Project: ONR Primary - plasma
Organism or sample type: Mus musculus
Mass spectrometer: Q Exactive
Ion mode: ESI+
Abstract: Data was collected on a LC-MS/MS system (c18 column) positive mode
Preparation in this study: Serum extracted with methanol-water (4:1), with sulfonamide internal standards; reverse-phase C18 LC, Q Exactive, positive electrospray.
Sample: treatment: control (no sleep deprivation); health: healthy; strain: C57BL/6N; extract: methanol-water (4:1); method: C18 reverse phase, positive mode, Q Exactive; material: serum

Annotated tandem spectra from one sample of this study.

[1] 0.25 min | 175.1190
60.056 ... 72; 70.065 ... 100 = C4H8N+; 72.081 ... 5 = C4H10N+; 112.087 ... 9 = C5H10N3+ (CH5NO2 lost); 116.071 ... 69 = C5H10NO2+ (CH5N3 lost); 130.097 ... 26 = C5H12N3O+ (CH3NO lost); 134.019 ... 12; 157.108 ... 5 = C6H13N4O+ (H2O lost); 158.092 ... 21 = C6H12N3O2+ (NH3 lost); 175.119 ... 73 = C6H15N4O2+ precursor
-> [M+H]+ of Arginine (C6H14N4O2); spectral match. N=C(N)NCCCC(N)C(=O)O. Belongs to Organic acids and derivatives > Carboxylic acids and derivatives.

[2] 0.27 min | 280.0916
86.096 ... 16 = C5H12N+; 104.107 ... 76 = C5H14NO+ choline; 221.019 ... 100 = C5H11NaO6P+ (C3H9N lost); 280.092 ... 33 = C8H20NNaO6P+ precursor
-> [M+Na]+ of C8H20NO6P: Glycero-3-phosphocholine, C[N+](C)(C)CCOP(=O)([O-])OCC(O)CO. Likely class: Glycerophospholipids.
Possible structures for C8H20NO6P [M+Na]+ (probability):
Glycero-3-phosphocholine, C[N+](C)(C)CCOP(=O)([O-])OCC(O)CO (98%)
other (2%)

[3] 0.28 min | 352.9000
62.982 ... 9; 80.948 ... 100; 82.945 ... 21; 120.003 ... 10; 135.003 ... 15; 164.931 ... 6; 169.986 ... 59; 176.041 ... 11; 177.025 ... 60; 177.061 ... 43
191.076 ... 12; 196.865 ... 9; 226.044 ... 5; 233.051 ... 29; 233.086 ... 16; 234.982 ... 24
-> Unknown.

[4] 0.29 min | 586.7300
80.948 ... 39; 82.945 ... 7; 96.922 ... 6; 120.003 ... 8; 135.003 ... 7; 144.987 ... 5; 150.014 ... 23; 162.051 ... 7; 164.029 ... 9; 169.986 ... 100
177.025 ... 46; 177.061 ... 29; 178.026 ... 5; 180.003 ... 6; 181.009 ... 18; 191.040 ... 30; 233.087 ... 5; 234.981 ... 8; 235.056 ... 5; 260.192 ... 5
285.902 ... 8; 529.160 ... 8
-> Not annotated.

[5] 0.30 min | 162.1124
60.081 ... 21 = C3H10N+; 85.029 ... 6 = C4H5O2+ (C3H11NO lost); 102.091 ... 7 = C5H12NO+ (C2H4O2 lost); 103.039 ... 29 = C4H7O3+ (C3H9N lost); 162.112 ... 100 = C7H16NO3+ precursor
-> Composition C7H16NO3+; not identified further.

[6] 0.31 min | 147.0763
84.045 ... 100 = C4H6NO+ (CH5NO2 lost); 84.081 ... 45; 101.071 ... 5 = C4H9N2O+ (CH2O2 lost); 102.055 ... 9 = C4H8NO2+ (CH3NO lost); 130.050 ... 65 = C5H8NO3+ (NH3 lost); 130.086 ... 16
-> Neutral formula C5H10N2O3 ([M+H]+); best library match Glutamine, SMILES NC(=O)CCC(N)C(=O)O. Belongs to Organic acids and derivatives > Carboxylic acids and derivatives.

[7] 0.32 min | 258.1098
80.948 ... 6; 82.945 ... 6; 86.097 ... 7 = C5H12N+; 104.107 ... 100 = C5H14NO+; 125.000 ... 10 = C2H6O4P+; 140.068 ... 17; 154.969 ... 18; 184.073 ... 7 = C5H15NO4P+ (C3H6O2 lost); 199.991 ... 5; 200.975 ... 4
217.068 ... 8; 258.110 ... 13 = C8H21NO6P+ precursor
-> Composition C8H21NO6P+; not identified further. Likely class: Glycerophospholipids.

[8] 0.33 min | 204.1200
60.081 ... 17 = C3H10N+; 85.029 ... 100 = C4H5O2+; 145.050 ... 16 = C6H9O4+ (C3H9N lost); 204.123 ... 32 = C9H18NO4+ precursor
-> Composition C9H18NO4+; not identified further.

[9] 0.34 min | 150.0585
56.050 ... 99 = C3H6N+ (C2H6O2S lost); 61.011 ... 38 = C2H5S+ (C3H7NO2 lost); 74.024 ... 5 = C2H4NO2+ (C3H8S lost); 74.060 ... 8 = C3H8NO+ (C2H4OS lost); 87.026 ... 11 = C4H7S+ (CH5NO2 lost); 90.903 ... 8; 102.055 ... 29 = C4H8NO2+ (CH4S lost); 104.053 ... 100 = C4H10NS+ (CH2O2 lost); 131.930 ... 6; 133.032 ... 68 = C5H9O2S+ (NH3 lost)
150.058 ... 9 = C5H12NO2S+ precursor
-> Putatively Methionine (C5H11NO2S, [M+H]+): CSCCC(N)C(=O)O. Compound class: Carboxylic acids and derivatives.

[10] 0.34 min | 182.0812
91.054 ... 8 = C7H7+ (C2H5NO3 lost); 119.049 ... 25 = C8H7O+ (CH5NO2 lost); 123.044 ... 40 = C7H7O2+ (C2H5NO lost); 136.076 ... 100 = C8H10NO+ (CH2O2 lost); 137.079 ... 5; 147.044 ... 20 = C9H7O2+ (H2O + NH3 lost); 165.055 ... 39 = C9H9O3+ (NH3 lost)
-> Level 2: Tyrosine | C9H11NO3 | [M+H]+ | NC(Cc1ccc(O)cc1)C(=O)O. (Carboxylic acids and derivatives)

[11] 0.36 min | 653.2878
60.045 ... 6 = C2H6NO+; 70.065 ... 5 = C4H8N+; 84.045 ... 13 = C4H6NO+; 116.071 ... 100 = C5H10NO2+; 126.055 ... 62 = C6H8NO2+; 138.055 ... 18 = C7H8NO2+; 144.065 ... 19 = C6H10NO3+; 145.097 ... 15 = C6H13N2O2+; 168.066 ... 7 = C8H10NO3+; 173.092 ... 12 = C7H13N2O3+
186.076 ... 28 = C8H12NO4+; 204.087 ... 38 = C8H14NO5+; 288.155 ... 19 = C12H22N3O5+; 366.139 ... 15 = C14H24NO10+
-> Likely formula C26H44N4O15 ([M+H]+, ion C26H45N4O15+). Likely class: Polypeptides.
Possible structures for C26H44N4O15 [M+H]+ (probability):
CC(=O)NC1C(OC(C)C(N)C(=O)NC(C)C(=O)N2CCCC2C(=O)O)OC(CO)C(O)C1OC1OC(CO)C(O)C(O)C1O (in silico) (18%)
other (82%)

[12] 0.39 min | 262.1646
59.050 ... 4 = C3H7O+; 60.081 ... 11 = C3H10N+; 85.029 ... 100 = C4H5O2+; 86.097 ... 9 = C5H12N+; 145.050 ... 24 = C6H9O4+; 262.165 ... 67 = C12H24NO5+ precursor
-> Lipid: CAR 5:0;O (C12H23NO5, [M+H]+).

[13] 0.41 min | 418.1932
72.081 ... 100 = C4H10N+; 84.044 ... 13 = C4H6NO+; 87.055 ... 9 = C3H7N2O+; 102.055 ... 10 = C4H8NO2+; 115.050 ... 16 = C4H7N2O2+; 118.086 ... 82 = C5H12NO2+; 129.102 ... 40 = C6H13N2O+; 133.061 ... 9 = C4H9N2O3+; 141.066 ... 9 = C6H9N2O2+; 157.097 ... 6 = C7H13N2O2+
169.061 ... 64 = C7H9N2O3+; 175.108 ... 50 = C7H15N2O3+; 181.061 ... 14 = C8H9N2O3+; 198.087 ... 43 = C8H12N3O3+; 226.082 ... 13 = C9H12N3O4+; 232.129 ... 20 = C9H18N3O4+; 238.082 ... 27 = C10H12N3O4+; 255.109 ... 25; 283.103 ... 29 = C11H15N4O5+; 301.114 ... 7 = C11H17N4O6+
354.177 ... 21 = C15H24N5O5+ (CH2O2 + H2O lost); 382.172 ... 8 = C16H24N5O6+ (2 H2O lost)
-> Likely formula C16H27N5O8 ([M+H]+, ion C16H28N5O8+). Likely class: Polypeptides.
Possible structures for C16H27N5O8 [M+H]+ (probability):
CC(C)C(NC(=O)CNC(=O)CNC(=O)CNC(=O)C(N)CCC(=O)O)C(=O)O (in silico) (21%)
other (79%)

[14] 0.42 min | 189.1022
56.965 ... 4; 84.960 ... 14; 102.970 ... 4; 144.081 ... 2 = C10H10N+ (CH3NO lost); 147.068 ... 4; 160.076 ... 6 = C10H10NO+ (CH3N lost); 161.049 ... 3; 162.091 ... 48 = C10H12NO+ (HCN lost); 163.095 ... 3; 172.076 ... 16 = C11H10NO+ (NH3 lost)
174.079 ... 3; 189.102 ... 100 = C11H13N2O+ precursor
-> Composition C11H13N2O+; not identified further.

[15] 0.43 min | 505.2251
60.045 ... 37 = C2H6NO+; 72.081 ... 56 = C4H10N+; 87.055 ... 15 = C3H7N2O+; 102.055 ... 13 = C4H8NO2+; 115.050 ... 28 = C4H7N2O2+; 118.086 ... 59 = C5H12NO2+; 126.055 ... 26 = C6H8NO2+; 127.050 ... 15 = C5H7N2O2+; 129.102 ... 55 = C6H13N2O+; 154.050 ... 30 = C7H8NO3+
171.076 ... 22 = C7H11N2O3+; 172.072 ... 32 = C6H10N3O3+; 175.108 ... 100 = C7H15N2O3+; 189.087 ... 74 = C7H13N2O4+; 217.082 ... 57 = C8H13N2O5+; 243.146 ... 18 = C10H19N4O3+; 256.093 ... 11 = C10H14N3O5+; 271.140 ... 29 = C11H19N4O4+; 274.103 ... 21 = C10H16N3O6+; 289.150 ... 45 = C11H21N4O5+
331.125 ... 13 = C12H19N4O7+; 370.136 ... 15 = C14H20N5O7+
-> Likely formula C19H32N6O10 ([M+H]+, ion C19H33N6O10+). Likely class: Polypeptides.
Possible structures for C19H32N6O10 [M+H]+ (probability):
CC(C)C(NC(=O)CNC(=O)CNC(=O)CNC(=O)C(CCC(=O)O)NC(=O)C(N)CO)C(=O)O (in silico) (19%)
other (81%)

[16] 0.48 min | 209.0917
74.024 ... 19 = C2H4NO2+; 84.960 ... 23; 94.065 ... 100 = C6H8N+; 99.008 ... 12 = C4H3O3+; 118.065 ... 14 = C8H8N+ (C2H5NO3 lost); 120.044 ... 24 = C7H6NO+ (C3H7NO2 lost); 120.081 ... 32 = C8H10N+ (C2H3NO3 lost); 121.084 ... 69; 122.087 ... 4; 125.986 ... 5
136.076 ... 44 = C8H10NO+ (C2H3NO2 lost); 143.997 ... 5; 144.958 ... 4; 146.060 ... 73 = C9H8NO+ (CH5NO2 lost); 149.060 ... 4 = C9H9O2+ (CH4N2O lost); 150.055 ... 29 = C8H8NO2+ (C2H5NO lost); 163.087 ... 11 = C9H11N2O+ (CH2O2 lost); 164.070 ... 11 = C9H10NO2+ (CH3NO lost); 167.090 ... 14; 174.055 ... 42 = C10H8NO2+ (H2O + NH3 lost)
192.065 ... 50 = C10H10NO3+ (NH3 lost); 192.102 ... 6
-> [M+H]+ of C10H12N2O3: Kynurenine, Nc1ccccc1C(=O)CC(N)C(=O)O. Likely class: Organooxygen compounds.
Possible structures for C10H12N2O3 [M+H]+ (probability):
Kynurenine, Nc1ccccc1C(=O)CC(N)C(=O)O (95%)
other (5%)

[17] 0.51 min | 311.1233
70.065 ... 7; 84.045 ... 33 = C4H6NO+; 119.049 ... 12 = C8H7O+; 123.044 ... 20 = C7H7O2+; 130.050 ... 16 = C5H8NO3+; 136.076 ... 92 = C8H10NO+ tyrosine immonium; 147.044 ... 15 = C9H7O2+; 165.055 ... 100 = C9H9O3+; 166.058 ... 4; 182.081 ... 73 = C9H12NO3+
202.086 ... 12 = C12H12NO2+; 213.124 ... 6; 248.092 ... 9 = C13H14NO4+ (CH5NO2 lost); 294.097 ... 7 = C14H16NO6+ (NH3 lost); 311.123 ... 7 = C14H19N2O6+ precursor
-> Putatively Glutamyltyrosine (C14H18N2O6, [M+H]+): NC(CCC(=O)NC(Cc1ccc(O)cc1)C(=O)O)C(=O)O. Belongs to Organic acids and derivatives > Carboxylic acids and derivatives.

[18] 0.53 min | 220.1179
72.045 ... 9 = C3H6NO+; 85.065 ... 9 = C5H9O+; 90.055 ... 100 = C3H8NO2+; 95.049 ... 4 = C6H7O+; 98.024 ... 9 = C4H4NO2+; 103.075 ... 9 = C5H11O2+; 116.034 ... 16 = C4H6NO3+; 124.076 ... 13 = C7H10NO+ (C2H8O4 lost); 142.086 ... 7 = C7H12NO2+ (C2H6O3 lost); 184.097 ... 23 = C9H14NO3+ (2 H2O lost)
202.107 ... 30 = C9H16NO4+ (H2O lost); 220.118 ... 23 = C9H18NO5+ precursor
-> [M+H]+, C9H17NO5, C(O)C(C)(C)C(O)C(=O)NCCC(=O)O, pantothenic acid [level 2]. (Organooxygen compounds)

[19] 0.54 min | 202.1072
57.070 ... 5 = C4H9+; 69.070 ... 9 = C5H9+; 70.029 ... 5 = C3H4NO+; 72.045 ... 13 = C3H6NO+; 73.029 ... 14 = C3H5O2+; 85.065 ... 10 = C5H9O+; 86.096 ... 15 = C5H12N+; 88.039 ... 36 = C3H6NO2+; 95.049 ... 12 = C6H7O+; 98.024 ... 26 = C4H4NO2+
100.039 ... 11 = C4H6NO2+; 116.034 ... 32 = C4H6NO3+ (C5H10O lost); 124.076 ... 35 = C7H10NO+ (C2H6O3 lost); 132.969 ... 14; 142.086 ... 38 = C7H12NO2+ (C2H4O2 lost); 144.102 ... 11 = C7H14NO2+ (C2H2O2 lost); 156.975 ... 18; 160.097 ... 20 = C7H14NO3+ (C2H2O lost); 160.964 ... 5; 178.957 ... 10
184.097 ... 45 = C9H14NO3+ (H2O lost); 202.107 ... 100 = C9H16NO4+ precursor
-> Composition C9H16NO4+; not identified further.

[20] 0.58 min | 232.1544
60.081 ... 9 = C3H10N+; 85.029 ... 100 = C4H5O2+; 173.081 ... 17 = C8H13O4+ (C3H9N lost); 232.154 ... 33 = C11H22NO4+ precursor
-> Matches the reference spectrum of CAR 4:0: C11H22NO4, ion [M]+. Class: acylcarnitine.

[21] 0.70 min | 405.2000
73.016 ... 4; 86.096 ... 32 = C5H12N+; 87.055 ... 5 = C3H7N2O+; 173.128 ... 100 = C8H17N2O2+; 201.124 ... 26 = C9H17N2O3+; 205.082 ... 19 = C7H13N2O5+; 344.117 ... 5
-> Likely formula C16H28N4O8 ([M+H]+, ion C16H29N4O8+). Likely class: Polypeptides.
Possible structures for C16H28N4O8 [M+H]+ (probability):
CC(C)CC(NC(=O)C(N)CO)C(=O)NC(CC(=O)O)C(=O)NC(C)C(=O)O (in silico) (17%)
other (83%)

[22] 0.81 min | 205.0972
118.065 ... 11 = C8H8N+ (C3H5NO2 lost); 132.081 ... 6 = C9H10N+ (C2H3NO2 lost); 144.081 ... 15 = C10H10N+ (CH3NO2 lost); 146.060 ... 85 = C9H8NO+ (C2H5NO lost); 147.064 ... 5; 159.092 ... 9 = C10H11N2+ (CH2O2 lost); 170.060 ... 5 = C11H8NO+ (H2O + NH3 lost); 188.071 ... 100 = C11H10NO2+ (NH3 lost); 189.074 ... 5
-> C11H12N2O2, seen as [M+H]+. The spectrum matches Tryptophan, NC(Cc1c[nH]c2ccccc12)C(=O)O (MSI level 2). Ambiguous: O=C(O)CNCc1c[nH]c2ccccc12 fits too. Compound class: Indoles and derivatives.

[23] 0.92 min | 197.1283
70.065 ... 100 = C4H8N+; 82.065 ... 54 = C5H8N+; 113.964 ... 6; 116.071 ... 65 = C5H10NO2+ (C5H7N lost); 134.096 ... 19 = C9H12N+ (CH5NO2 lost); 162.091 ... 7 = C10H12NO+ (H2O + NH3 lost); 174.985 ... 7; 197.128 ... 20 = C10H17N2O2+ precursor
-> Composition C10H17N2O2+; not identified further. Likely class: Carboxylic acids and derivatives.

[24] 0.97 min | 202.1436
58.066 ... 100 = C3H8N+; 59.050 ... 18 = C3H7O+; 101.060 ... 10 = C5H9O2+; 129.055 ... 46 = C6H9O3+ (C4H11N lost); 132.969 ... 5; 153.091 ... 15 = C9H13O2+ (CH7NO lost); 154.959 ... 5; 156.975 ... 12; 157.076 ... 6; 178.957 ... 9
184.076 ... 8
-> Composition C10H20NO3+; not identified further.

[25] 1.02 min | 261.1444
84.044 ... 38 = C4H6NO+; 86.096 ... 100 = C5H12N+; 130.050 ... 12 = C5H8NO3+; 132.102 ... 60 = C6H14NO2+; 198.112 ... 19 = C10H16NO3+ (CH5NO2 lost); 244.118 ... 13 = C11H18NO5+ (NH3 lost)
-> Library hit: gamma-Glutamylleucine; C11H20N2O5; [M+H]+; O=C(O)C(CC(C)C)NC(=O)CCC(N)C(=O)O. Stereochemistry is not determined. Compound class: Carboxylic acids and derivatives.
